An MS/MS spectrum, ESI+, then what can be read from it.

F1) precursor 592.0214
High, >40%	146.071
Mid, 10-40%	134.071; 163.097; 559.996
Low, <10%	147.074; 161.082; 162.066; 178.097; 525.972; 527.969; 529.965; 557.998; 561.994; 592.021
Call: The ion is best explained as C22H14BrF3N7O5+. Observed at 6.3 min.
Peaks:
  134.071 C7H8N3+
  146.071 C8H8N3+
  162.066 C8H8N3O+
  163.097 C8H11N4+
  529.965 C19H7BrF2N7O5+
  557.998 C21H11BrF2N7O5+
  559.996 C21H10BrF3N7O4+
  592.021 precursor

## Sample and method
Sample origin: Aplysina (sponge)
Method: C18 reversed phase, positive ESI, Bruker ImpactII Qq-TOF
Extract: dichloromethane-methanol (1:1)
Material: frozen sponge tissue
Setting: Florida Keys
Title: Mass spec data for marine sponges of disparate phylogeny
Keywords: Marine sponge, Natural products
